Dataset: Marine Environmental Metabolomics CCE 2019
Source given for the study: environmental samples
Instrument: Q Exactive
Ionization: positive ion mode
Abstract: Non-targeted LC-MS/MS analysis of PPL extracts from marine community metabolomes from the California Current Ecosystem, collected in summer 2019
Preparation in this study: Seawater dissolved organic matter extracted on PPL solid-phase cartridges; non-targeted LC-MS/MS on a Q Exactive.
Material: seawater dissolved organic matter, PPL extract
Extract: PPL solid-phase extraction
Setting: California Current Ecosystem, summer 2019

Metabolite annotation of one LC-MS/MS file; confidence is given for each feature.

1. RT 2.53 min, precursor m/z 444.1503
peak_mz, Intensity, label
99.0446, 419, C5H7O2+
111.0444, 529, C6H7O2+
127.0390, 308, C6H7O3+
141.0551, 575, C7H9O3+
155.0339, 668, C7H7O4+
169.0498, 971, C8H9O4+
201.0761, 309, C9H13O5+
255.1012, 288, 
271.0965, 279, C16H15O4+
317.1017, 422, C17H17O6+
345.0971, 581, C18H17O7+ (CH9NO4 lost)
345.1343, 297, 
363.1079, 800, C18H19O8+ (CH7NO3 lost)
373.0883, 357, 
381.1194, 520, C18H21O9+ (CH5NO2 lost)
391.1000, 762, 
409.1127, 1000, C19H21O10+ (H2O + NH3 lost)
427.1236, 441, C19H23O11+ (NH3 lost)
Annotation?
C19H26NO11+; most likely C19H22O11 as [M+NH4]+. No structure assigned.

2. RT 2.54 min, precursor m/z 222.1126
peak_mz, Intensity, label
147.0680, 174, C9H9NO+•
148.0757, 45, C9H10NO+ (C3H6O2 lost)
160.0756, 29, 
161.0837, 133, C10H11NO+•
176.1071, 752, C11H14NO+ (CH2O2 lost)
178.0864, 20, 
178.1224, 21, 
189.0784, 34, 
204.1021, 1000, C12H14NO2+ (H2O lost)
222.1126, 837, precursor
Annotation?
C12H16NO3+; most likely C12H15NO3 as [M+H]+. No structure assigned.

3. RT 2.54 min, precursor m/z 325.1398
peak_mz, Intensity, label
124.0760, 67, C7H10NO+
136.0758, 66, C8H10NO+
218.1174, 67, C13H16NO2+
247.1081, 62, C13H15N2O3+ (C2H6O3 lost)
261.1217, 67, 
262.1077, 99, C14H16NO4+ (CH5NO2 lost)
265.1185, 71, C13H17N2O4+ (C2H4O2 lost)
275.1027, 76, C14H15N2O4+ (CH6O2 lost)
279.1337, 202, C14H19N2O4+ (CH2O2 lost)
280.1165, 86, 
289.1167, 132, 
290.1030, 81, C15H16NO5+ (H2O + NH3 lost)
293.1135, 164, C14H17N2O5+ (CH4O lost)
307.0901, 92, 
307.1287, 455, C15H19N2O5+ (H2O lost)
307.1666, 75, 
308.1097, 156, 
325.1401, 1000, precursor
Which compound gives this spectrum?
Ion formula C15H21N2O6+; adduct and structure open.

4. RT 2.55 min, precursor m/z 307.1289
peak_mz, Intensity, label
83.0498, 33, C5H7O+
99.0446, 32, C5H7O2+
159.0804, 36, C11H11O+
231.1133, 31, C13H15N2O2+ (C2H4O3 lost)
244.0965, 31, C14H14NO3+ (CH5NO2 lost)
245.1288, 91, C14H17N2O2+ (CH2O3 lost)
247.1076, 67, C13H15N2O3+ (C2H4O2 lost)
261.1234, 89, C14H17N2O3+ (CH2O2 lost)
262.1063, 46, 
263.1398, 71, C14H19N2O3+ (CO2 lost)
271.1080, 64, C15H15N2O3+ (2 H2O lost)
275.1031, 94, C14H15N2O4+ (CH4O lost)
275.1392, 48, 
289.0809, 30, 
289.1186, 292, C15H17N2O4+ (H2O lost)
289.1541, 61, 
290.1028, 43, C15H16NO5+ (NH3 lost)
307.1296, 1000, precursor
Identity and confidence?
Ion formula C15H19N2O5+; adduct and structure open.

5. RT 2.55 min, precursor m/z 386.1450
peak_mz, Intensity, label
83.0499, 211, C5H7O+
85.0291, 512, C4H5O2+
87.0447, 283, C4H7O2+
99.0445, 317, C5H7O2+
111.0446, 350, C6H7O2+
127.0393, 249, C6H7O3+
155.0340, 1000, C7H7O4+
173.0448, 313, C7H9O5+
243.1016, 209, C15H15O3+
259.0959, 201, 
287.0921, 279, C16H15O5+ (CH9NO4 lost)
305.1027, 390, C16H17O6+ (CH7NO3 lost)
323.1143, 346, C16H19O7+ (CH5NO2 lost)
333.0978, 475, C17H17O7+ (2 H2O + NH3 lost)
333.1342, 236, 
351.1095, 869, C17H19O8+ (H2O + NH3 lost)
369.1201, 585, C17H21O9+ (NH3 lost)
386.1464, 296, precursor
Annotation?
Ion formula C17H24NO9+; adduct and structure open.
